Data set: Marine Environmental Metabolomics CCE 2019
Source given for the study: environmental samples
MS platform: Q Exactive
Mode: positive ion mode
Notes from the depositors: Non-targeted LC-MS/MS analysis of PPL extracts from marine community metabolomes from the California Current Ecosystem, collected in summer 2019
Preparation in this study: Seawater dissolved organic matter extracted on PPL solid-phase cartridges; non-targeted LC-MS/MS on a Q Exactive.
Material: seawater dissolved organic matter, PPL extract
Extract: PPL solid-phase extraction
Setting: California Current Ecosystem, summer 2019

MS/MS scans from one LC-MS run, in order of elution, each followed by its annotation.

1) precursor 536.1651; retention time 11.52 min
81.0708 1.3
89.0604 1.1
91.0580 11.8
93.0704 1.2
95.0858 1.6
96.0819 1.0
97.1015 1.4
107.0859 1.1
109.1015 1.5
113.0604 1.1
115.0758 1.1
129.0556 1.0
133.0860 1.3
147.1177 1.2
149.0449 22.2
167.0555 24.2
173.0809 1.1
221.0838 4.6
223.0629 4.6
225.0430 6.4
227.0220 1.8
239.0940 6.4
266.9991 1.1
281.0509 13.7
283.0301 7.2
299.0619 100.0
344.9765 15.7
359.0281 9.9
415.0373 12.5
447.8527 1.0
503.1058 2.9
No confident match or formula.

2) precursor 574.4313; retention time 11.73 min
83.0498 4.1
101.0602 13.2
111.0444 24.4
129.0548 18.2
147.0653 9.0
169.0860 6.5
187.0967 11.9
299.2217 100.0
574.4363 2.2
Composition C31H60NO8+; not identified further.
Peak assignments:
  574.4363 C31H60NO8+ (precursor)
  299.2217 C17H31O4+
  187.0967 C9H15O4+
  169.0860 C9H13O3+
  147.0653 C6H11O4+
  129.0548 C6H9O3+
  111.0444 C6H7O2+
  101.0602 C5H9O2+
  83.0498 C5H7O+

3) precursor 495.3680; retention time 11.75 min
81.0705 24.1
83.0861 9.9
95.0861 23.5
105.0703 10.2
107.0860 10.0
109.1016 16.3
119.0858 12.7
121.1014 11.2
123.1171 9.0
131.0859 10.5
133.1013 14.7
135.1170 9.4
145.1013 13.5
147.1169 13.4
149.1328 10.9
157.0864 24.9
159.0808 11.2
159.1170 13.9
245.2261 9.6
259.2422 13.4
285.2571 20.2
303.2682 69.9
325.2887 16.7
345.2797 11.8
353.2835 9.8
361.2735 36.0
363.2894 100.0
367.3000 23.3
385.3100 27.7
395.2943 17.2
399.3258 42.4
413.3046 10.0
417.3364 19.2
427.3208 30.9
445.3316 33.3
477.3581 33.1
Ion C29H51O6+, likely [M+H]+ of C29H50O6; structure open.
Peak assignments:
  477.3581 C29H49O5+ (H2O lost)
  445.3316 C28H45O4+ (CH6O2 lost)
  427.3208 C28H43O3+ (CH8O3 lost)
  417.3364 C27H45O3+ (C2H6O3 lost)
  413.3046 C27H41O3+ (C2H10O3 lost)
  399.3258 C27H43O2+ (C2H8O4 lost)
  395.2943 C27H39O2+
  385.3100 C26H41O2+
  367.3000 C26H39O+
  363.2894 C23H39O3+
  361.2735 C23H37O3+
  345.2797 C23H37O2+
  303.2682 C21H35O+
  259.2422 C19H31+
  245.2261 C18H29+
  159.1170 C12H15+
  159.0808 C11H11O+
  157.0864 C8H13O3+
  149.1328 C11H17+
  147.1169 C11H15+
  145.1013 C11H13+
  135.1170 C10H15+
  133.1013 C10H13+
  131.0859 C10H11+
  123.1171 C9H15+
  121.1014 C9H13+
  119.0858 C9H11+
  109.1016 C8H13+
  107.0860 C8H11+
  105.0703 C8H9+
  95.0861 C7H11+
  83.0861 C6H11+
  81.0705 C6H9+

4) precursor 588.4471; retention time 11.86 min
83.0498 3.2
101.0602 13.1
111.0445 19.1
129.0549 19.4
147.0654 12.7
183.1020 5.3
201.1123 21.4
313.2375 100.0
Ion C32H62NO8+, likely [M+NH4]+ of C32H58O8; structure open.
Peak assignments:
  313.2375 C18H33O4+
  201.1123 C10H17O4+
  183.1020 C10H15O3+
  147.0654 C6H11O4+
  129.0549 C6H9O3+
  111.0445 C6H7O2+
  101.0602 C5H9O2+

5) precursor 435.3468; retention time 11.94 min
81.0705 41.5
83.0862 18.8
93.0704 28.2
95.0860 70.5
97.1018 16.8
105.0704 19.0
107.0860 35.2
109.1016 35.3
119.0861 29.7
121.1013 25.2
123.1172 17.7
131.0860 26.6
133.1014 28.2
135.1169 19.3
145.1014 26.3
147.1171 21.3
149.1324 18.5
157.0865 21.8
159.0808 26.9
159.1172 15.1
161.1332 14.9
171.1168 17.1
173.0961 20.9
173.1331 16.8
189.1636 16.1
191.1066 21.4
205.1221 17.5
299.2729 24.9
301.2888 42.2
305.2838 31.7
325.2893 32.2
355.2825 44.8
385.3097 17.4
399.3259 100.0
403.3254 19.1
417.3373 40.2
Composition C27H47O4+; not identified further.
Peak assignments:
  417.3373 C27H45O3+ (H2O lost)
  399.3259 C27H43O2+ (2 H2O lost)
  385.3097 C26H41O2+ (CH6O2 lost)
  325.2893 C24H37+
  305.2838 C21H37O+
  301.2888 C22H37+
  299.2729 C22H35+
  205.1221 C13H17O2+
  191.1066 C12H15O2+
  189.1636 C14H21+
  173.1331 C13H17+
  173.0961 C12H13O+
  171.1168 C13H15+
  161.1332 C12H17+
  159.1172 C12H15+
  159.0808 C11H11O+
  157.0865 C8H13O3+
  149.1324 C11H17+
  147.1171 C11H15+
  145.1014 C11H13+
  135.1169 C10H15+
  133.1014 C10H13+
  131.0860 C10H11+
  123.1172 C9H15+
  121.1013 C9H13+
  119.0861 C9H11+
  109.1016 C8H13+
  107.0860 C8H11+
  105.0704 C8H9+
  97.1018 C7H13+
  95.0860 C7H11+
  93.0704 C7H9+
  83.0862 C6H11+
  81.0705 C6H9+

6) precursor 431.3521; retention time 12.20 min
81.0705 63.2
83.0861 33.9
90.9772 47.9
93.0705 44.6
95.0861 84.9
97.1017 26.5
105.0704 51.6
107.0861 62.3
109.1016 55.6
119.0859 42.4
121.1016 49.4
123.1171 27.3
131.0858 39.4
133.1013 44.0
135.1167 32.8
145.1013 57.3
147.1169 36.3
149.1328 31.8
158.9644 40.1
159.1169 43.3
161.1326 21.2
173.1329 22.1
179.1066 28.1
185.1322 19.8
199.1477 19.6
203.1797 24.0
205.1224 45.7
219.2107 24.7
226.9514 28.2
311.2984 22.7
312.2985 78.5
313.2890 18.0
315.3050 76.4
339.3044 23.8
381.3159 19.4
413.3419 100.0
Composition C28H47O3+; not identified further. This ion alone may not settle the call.
Peak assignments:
  413.3419 C28H45O2+ (H2O lost)
  381.3159 C27H41O+ (CH6O2 lost)
  339.3044 C25H39+ (C3H8O3 lost)
  315.3050 C23H39+
  313.2890 C23H37+
  219.2107 C16H27+
  205.1224 C13H17O2+
  203.1797 C15H23+
  199.1477 C15H19+
  185.1322 C14H17+
  179.1066 C11H15O2+
  173.1329 C13H17+
  161.1326 C12H17+
  159.1169 C12H15+
  149.1328 C11H17+
  147.1169 C11H15+
  145.1013 C11H13+
  135.1167 C10H15+
  133.1013 C10H13+
  131.0858 C10H11+
  123.1171 C9H15+
  121.1016 C9H13+
  119.0859 C9H11+
  109.1016 C8H13+
  107.0861 C8H11+
  105.0704 C8H9+
  97.1017 C7H13+
  95.0861 C7H11+
  93.0705 C7H9+
  83.0861 C6H11+
  81.0705 C6H9+

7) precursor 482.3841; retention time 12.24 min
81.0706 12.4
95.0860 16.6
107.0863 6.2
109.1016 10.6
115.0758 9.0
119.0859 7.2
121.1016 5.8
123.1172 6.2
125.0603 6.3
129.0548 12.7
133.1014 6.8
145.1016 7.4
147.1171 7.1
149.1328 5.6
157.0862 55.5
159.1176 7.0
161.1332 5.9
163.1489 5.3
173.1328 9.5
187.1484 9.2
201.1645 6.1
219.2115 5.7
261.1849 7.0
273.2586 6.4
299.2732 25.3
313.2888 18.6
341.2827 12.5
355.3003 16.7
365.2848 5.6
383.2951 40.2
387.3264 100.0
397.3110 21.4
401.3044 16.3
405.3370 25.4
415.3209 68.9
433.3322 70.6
Ion C28H52NO5+, likely [M+NH4]+ of C28H48O5; structure open.
Peak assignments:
  433.3322 C27H45O4+ (CH7NO lost)
  415.3209 C27H43O3+ (CH9NO2 lost)
  405.3370 C26H45O3+ (C2H7NO2 lost)
  401.3044 C26H41O3+ (C2H11NO2 lost)
  397.3110 C27H41O2+ (CH11NO3 lost)
  387.3264 C26H43O2+ (C2H9NO3 lost)
  383.2951 C26H39O2+ (C2H13NO3 lost)
  365.2848 C26H37O+
  355.3003 C25H39O+
  273.2586 C20H33+
  261.1849 C17H25O2+
  219.2115 C16H27+
  201.1645 C15H21+
  187.1484 C14H19+
  173.1328 C13H17+
  163.1489 C12H19+
  161.1332 C12H17+
  159.1176 C12H15+
  157.0862 C8H13O3+
  149.1328 C11H17+
  147.1171 C11H15+
  145.1016 C11H13+
  133.1014 C10H13+
  129.0548 C6H9O3+
  125.0603 C7H9O2+
  123.1172 C9H15+
  121.1016 C9H13+
  119.0859 C9H11+
  115.0758 C6H11O2+
  109.1016 C8H13+
  107.0863 C8H11+
  95.0860 C7H11+
  81.0706 C6H9+

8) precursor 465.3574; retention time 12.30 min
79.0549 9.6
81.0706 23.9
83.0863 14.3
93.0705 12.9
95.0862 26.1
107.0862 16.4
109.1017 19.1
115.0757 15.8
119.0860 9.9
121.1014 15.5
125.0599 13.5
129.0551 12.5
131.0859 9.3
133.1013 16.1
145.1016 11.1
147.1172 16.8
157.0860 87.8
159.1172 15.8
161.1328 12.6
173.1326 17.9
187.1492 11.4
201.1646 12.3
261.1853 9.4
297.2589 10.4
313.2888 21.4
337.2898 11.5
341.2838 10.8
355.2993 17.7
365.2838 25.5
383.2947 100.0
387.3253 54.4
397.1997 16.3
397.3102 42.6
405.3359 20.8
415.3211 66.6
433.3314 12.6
Ion C28H49O5+, likely [M+H]+ of C28H48O5; structure open.
Peak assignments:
  433.3314 C27H45O4+ (CH4O lost)
  415.3211 C27H43O3+ (CH6O2 lost)
  405.3359 C26H45O3+ (C2H4O2 lost)
  397.3102 C27H41O2+ (CH8O3 lost)
  387.3253 C26H43O2+ (C2H6O3 lost)
  383.2947 C26H39O2+ (C2H10O3 lost)
  365.2838 C26H37O+
  355.2993 C25H39O+
  337.2898 C25H37+
  313.2888 C23H37+
  261.1853 C17H25O2+
  201.1646 C15H21+
  187.1492 C14H19+
  173.1326 C13H17+
  161.1328 C12H17+
  159.1172 C12H15+
  157.0860 C8H13O3+
  147.1172 C11H15+
  145.1016 C11H13+
  133.1013 C10H13+
  131.0859 C10H11+
  129.0551 C6H9O3+
  125.0599 C7H9O2+
  121.1014 C9H13+
  119.0860 C9H11+
  115.0757 C6H11O2+
  109.1017 C8H13+
  107.0862 C8H11+
  95.0862 C7H11+
  93.0705 C7H9+
  83.0863 C6H11+
  81.0706 C6H9+
  79.0549 C6H7+

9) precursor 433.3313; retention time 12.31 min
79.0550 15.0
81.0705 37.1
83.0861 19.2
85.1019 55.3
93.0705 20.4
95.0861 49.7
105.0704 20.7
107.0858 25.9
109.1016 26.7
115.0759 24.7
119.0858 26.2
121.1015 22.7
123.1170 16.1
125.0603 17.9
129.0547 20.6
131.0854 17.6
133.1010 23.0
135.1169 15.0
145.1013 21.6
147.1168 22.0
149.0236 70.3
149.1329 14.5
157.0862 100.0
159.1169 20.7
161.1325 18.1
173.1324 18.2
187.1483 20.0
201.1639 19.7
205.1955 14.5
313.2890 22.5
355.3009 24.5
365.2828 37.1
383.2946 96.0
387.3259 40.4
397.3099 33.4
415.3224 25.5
Composition C27H45O4+; not identified further.
Peak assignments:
  415.3224 C27H43O3+ (H2O lost)
  397.3099 C27H41O2+ (2 H2O lost)
  387.3259 C26H43O2+ (CH2O2 lost)
  383.2946 C26H39O2+ (CH6O2 lost)
  355.3009 C25H39O+ (C2H6O3 lost)
  313.2890 C23H37+
  205.1955 C15H25+
  201.1639 C15H21+
  187.1483 C14H19+
  173.1324 C13H17+
  161.1325 C12H17+
  159.1169 C12H15+
  157.0862 C8H13O3+
  149.1329 C11H17+
  149.0236 C8H5O3+
  147.1168 C11H15+
  145.1013 C11H13+
  135.1169 C10H15+
  133.1010 C10H13+
  131.0854 C10H11+
  129.0547 C6H9O3+
  125.0603 C7H9O2+
  123.1170 C9H15+
  121.1015 C9H13+
  119.0858 C9H11+
  115.0759 C6H11O2+
  109.1016 C8H13+
  107.0858 C8H11+
  105.0704 C8H9+
  95.0861 C7H11+
  93.0705 C7H9+
  85.1019 C6H13+
  83.0861 C6H11+
  81.0705 C6H9+
  79.0550 C6H7+

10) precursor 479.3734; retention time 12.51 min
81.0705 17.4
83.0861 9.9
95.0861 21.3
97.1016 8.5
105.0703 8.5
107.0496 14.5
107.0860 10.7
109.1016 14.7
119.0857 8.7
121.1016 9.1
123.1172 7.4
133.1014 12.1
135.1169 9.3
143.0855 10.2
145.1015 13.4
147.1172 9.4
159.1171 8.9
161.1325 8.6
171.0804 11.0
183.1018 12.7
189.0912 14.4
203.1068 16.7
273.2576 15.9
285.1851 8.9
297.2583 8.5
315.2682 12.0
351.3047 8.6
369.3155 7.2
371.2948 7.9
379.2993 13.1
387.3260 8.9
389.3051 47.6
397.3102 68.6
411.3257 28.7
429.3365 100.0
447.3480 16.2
Composition C29H51O5+; not identified further.
Peak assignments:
  447.3480 C28H47O4+ (CH4O lost)
  429.3365 C28H45O3+ (CH6O2 lost)
  411.3257 C28H43O2+ (CH8O3 lost)
  397.3102 C27H41O2+ (C2H10O3 lost)
  389.3051 C25H41O3+ (C4H10O2 lost)
  387.3260 C26H43O2+ (C3H8O3 lost)
  379.2993 C27H39O+
  369.3155 C26H41O+
  351.3047 C26H39+
  315.2682 C22H35O+
  273.2576 C20H33+
  203.1068 C13H15O2+
  189.0912 C12H13O2+
  183.1018 C10H15O3+
  171.0804 C12H11O+
  161.1325 C12H17+
  159.1171 C12H15+
  147.1172 C11H15+
  145.1015 C11H13+
  143.0855 C11H11+
  135.1169 C10H15+
  133.1014 C10H13+
  123.1172 C9H15+
  121.1016 C9H13+
  119.0857 C9H11+
  109.1016 C8H13+
  107.0860 C8H11+
  107.0496 C7H7O+
  105.0703 C8H9+
  97.1016 C7H13+
  95.0861 C7H11+
  83.0861 C6H11+
  81.0705 C6H9+

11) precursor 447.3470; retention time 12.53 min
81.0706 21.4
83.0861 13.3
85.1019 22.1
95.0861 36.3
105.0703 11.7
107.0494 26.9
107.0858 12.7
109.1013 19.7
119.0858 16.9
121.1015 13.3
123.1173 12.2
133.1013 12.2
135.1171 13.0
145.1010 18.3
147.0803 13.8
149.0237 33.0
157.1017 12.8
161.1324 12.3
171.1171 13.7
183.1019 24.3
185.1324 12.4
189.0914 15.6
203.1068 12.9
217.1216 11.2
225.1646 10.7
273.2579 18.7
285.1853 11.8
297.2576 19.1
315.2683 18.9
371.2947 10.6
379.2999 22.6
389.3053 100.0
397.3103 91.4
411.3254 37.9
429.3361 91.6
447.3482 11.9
Composition C28H47O4+; not identified further. Possibly an in-source product of 10.
Peak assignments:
  447.3482 C28H47O4+ (precursor)
  429.3361 C28H45O3+ (H2O lost)
  411.3254 C28H43O2+ (2 H2O lost)
  397.3103 C27H41O2+ (CH6O2 lost)
  389.3053 C25H41O3+ (C3H6O lost)
  379.2999 C27H39O+ (CH8O3 lost)
  371.2947 C25H39O2+ (C3H8O2 lost)
  315.2683 C22H35O+
  297.2576 C22H33+
  273.2579 C20H33+
  225.1646 C17H21+
  203.1068 C13H15O2+
  189.0914 C12H13O2+
  185.1324 C14H17+
  183.1019 C10H15O3+
  171.1171 C13H15+
  161.1324 C12H17+
  157.1017 C12H13+
  149.0237 C8H5O3+
  147.0803 C10H11O+
  145.1010 C11H13+
  135.1171 C10H15+
  133.1013 C10H13+
  123.1173 C9H15+
  121.1015 C9H13+
  119.0858 C9H11+
  109.1013 C8H13+
  107.0858 C8H11+
  107.0494 C7H7O+
  105.0703 C8H9+
  95.0861 C7H11+
  85.1019 C6H13+
  83.0861 C6H11+
  81.0706 C6H9+

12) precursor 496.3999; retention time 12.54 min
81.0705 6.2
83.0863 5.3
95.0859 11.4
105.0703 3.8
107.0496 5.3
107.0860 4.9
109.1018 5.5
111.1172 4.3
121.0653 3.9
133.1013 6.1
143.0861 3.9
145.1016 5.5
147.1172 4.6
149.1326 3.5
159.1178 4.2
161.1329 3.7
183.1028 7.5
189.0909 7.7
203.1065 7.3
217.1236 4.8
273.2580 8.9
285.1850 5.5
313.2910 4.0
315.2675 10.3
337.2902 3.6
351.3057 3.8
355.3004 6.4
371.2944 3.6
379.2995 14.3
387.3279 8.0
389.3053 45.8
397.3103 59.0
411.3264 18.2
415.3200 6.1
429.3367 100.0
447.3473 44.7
Ion C29H54NO5+, likely [M+NH4]+ of C29H50O5; structure open.
Peak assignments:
  447.3473 C28H47O4+ (CH7NO lost)
  429.3367 C28H45O3+ (CH9NO2 lost)
  415.3200 C27H43O3+ (C2H11NO2 lost)
  411.3264 C28H43O2+ (CH11NO3 lost)
  397.3103 C27H41O2+ (C2H13NO3 lost)
  387.3279 C26H43O2+
  379.2995 C27H39O+
  273.2580 C20H33+
  217.1236 C14H17O2+
  203.1065 C13H15O2+
  189.0909 C12H13O2+
  183.1028 C10H15O3+
  159.1178 C12H15+
  147.1172 C11H15+
  145.1016 C11H13+
  133.1013 C10H13+
  111.1172 C8H15+
  109.1018 C8H13+
  107.0860 C8H11+
  107.0496 C7H7O+
  95.0859 C7H11+
  83.0863 C6H11+
  81.0705 C6H9+

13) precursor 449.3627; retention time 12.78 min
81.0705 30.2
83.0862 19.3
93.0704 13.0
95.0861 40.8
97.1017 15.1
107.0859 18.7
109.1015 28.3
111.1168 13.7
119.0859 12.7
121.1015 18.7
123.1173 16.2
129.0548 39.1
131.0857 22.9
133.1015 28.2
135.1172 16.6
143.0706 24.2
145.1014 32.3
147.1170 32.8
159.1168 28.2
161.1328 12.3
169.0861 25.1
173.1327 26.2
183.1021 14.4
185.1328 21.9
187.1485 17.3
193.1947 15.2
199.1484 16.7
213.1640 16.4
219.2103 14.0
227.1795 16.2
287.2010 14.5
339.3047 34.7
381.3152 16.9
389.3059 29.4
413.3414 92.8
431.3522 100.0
Composition C28H49O4+; not identified further.
Peak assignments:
  431.3522 C28H47O3+ (H2O lost)
  413.3414 C28H45O2+ (2 H2O lost)
  389.3059 C25H41O3+ (C3H8O lost)
  381.3152 C27H41O+ (CH8O3 lost)
  339.3047 C25H39+
  227.1795 C17H23+
  219.2103 C16H27+
  213.1640 C16H21+
  199.1484 C15H19+
  193.1947 C14H25+
  187.1485 C14H19+
  185.1328 C14H17+
  183.1021 C10H15O3+
  173.1327 C13H17+
  169.0861 C9H13O3+
  161.1328 C12H17+
  159.1168 C12H15+
  147.1170 C11H15+
  145.1014 C11H13+
  143.0706 C7H11O3+
  135.1172 C10H15+
  133.1015 C10H13+
  131.0857 C10H11+
  129.0548 C6H9O3+
  123.1173 C9H15+
  121.1015 C9H13+
  119.0859 C9H11+
  111.1168 C8H15+
  109.1015 C8H13+
  107.0859 C8H11+
  97.1017 C7H13+
  95.0861 C7H11+
  93.0704 C7H9+
  83.0862 C6H11+
  81.0705 C6H9+

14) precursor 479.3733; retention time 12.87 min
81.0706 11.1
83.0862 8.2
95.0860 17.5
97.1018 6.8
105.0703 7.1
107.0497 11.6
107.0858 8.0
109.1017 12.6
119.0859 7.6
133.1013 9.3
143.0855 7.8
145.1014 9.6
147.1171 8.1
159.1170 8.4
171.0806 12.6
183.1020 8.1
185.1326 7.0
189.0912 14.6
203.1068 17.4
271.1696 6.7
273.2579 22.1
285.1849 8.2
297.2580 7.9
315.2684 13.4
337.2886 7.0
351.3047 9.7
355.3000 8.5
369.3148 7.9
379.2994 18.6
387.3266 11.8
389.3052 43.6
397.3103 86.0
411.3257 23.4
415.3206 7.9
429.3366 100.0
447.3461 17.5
Ion C29H51O5+, likely [M+H]+ of C29H50O5; structure open.
Peak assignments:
  447.3461 C28H47O4+ (CH4O lost)
  429.3366 C28H45O3+ (CH6O2 lost)
  415.3206 C27H43O3+ (C2H8O2 lost)
  411.3257 C28H43O2+ (CH8O3 lost)
  397.3103 C27H41O2+ (C2H10O3 lost)
  389.3052 C25H41O3+ (C4H10O2 lost)
  387.3266 C26H43O2+ (C3H8O3 lost)
  379.2994 C27H39O+
  369.3148 C26H41O+
  351.3047 C26H39+
  315.2684 C22H35O+
  273.2579 C20H33+
  203.1068 C13H15O2+
  189.0912 C12H13O2+
  185.1326 C14H17+
  183.1020 C10H15O3+
  171.0806 C12H11O+
  159.1170 C12H15+
  147.1171 C11H15+
  145.1014 C11H13+
  143.0855 C11H11+
  133.1013 C10H13+
  119.0859 C9H11+
  109.1017 C8H13+
  107.0858 C8H11+
  107.0497 C7H7O+
  105.0703 C8H9+
  97.1018 C7H13+
  95.0860 C7H11+
  83.0862 C6H11+
  81.0706 C6H9+

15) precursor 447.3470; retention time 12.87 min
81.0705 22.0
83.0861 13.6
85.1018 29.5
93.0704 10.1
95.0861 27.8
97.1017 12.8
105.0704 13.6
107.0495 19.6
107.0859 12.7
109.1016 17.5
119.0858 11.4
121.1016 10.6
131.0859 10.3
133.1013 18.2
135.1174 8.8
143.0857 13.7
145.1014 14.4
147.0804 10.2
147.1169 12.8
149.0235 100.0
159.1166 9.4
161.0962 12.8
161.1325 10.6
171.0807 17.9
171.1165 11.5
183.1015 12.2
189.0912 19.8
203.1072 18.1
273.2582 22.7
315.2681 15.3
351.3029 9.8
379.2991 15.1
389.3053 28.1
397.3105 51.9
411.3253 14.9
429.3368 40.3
Composition C28H47O4+; not identified further. Possibly an in-source product of 14.
Peak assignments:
  429.3368 C28H45O3+ (H2O lost)
  411.3253 C28H43O2+ (2 H2O lost)
  397.3105 C27H41O2+ (CH6O2 lost)
  389.3053 C25H41O3+ (C3H6O lost)
  379.2991 C27H39O+ (CH8O3 lost)
  315.2681 C22H35O+
  273.2582 C20H33+
  203.1072 C13H15O2+
  189.0912 C12H13O2+
  183.1015 C10H15O3+
  171.1165 C13H15+
  171.0807 C12H11O+
  161.1325 C12H17+
  161.0962 C11H13O+
  159.1166 C12H15+
  149.0235 C8H5O3+
  147.1169 C11H15+
  147.0804 C10H11O+
  145.1014 C11H13+
  143.0857 C11H11+
  135.1174 C10H15+
  133.1013 C10H13+
  131.0859 C10H11+
  121.1016 C9H13+
  119.0858 C9H11+
  109.1016 C8H13+
  107.0859 C8H11+
  107.0495 C7H7O+
  105.0704 C8H9+
  97.1017 C7H13+
  95.0861 C7H11+
  93.0704 C7H9+
  85.1018 C6H13+
  83.0861 C6H11+
  81.0705 C6H9+
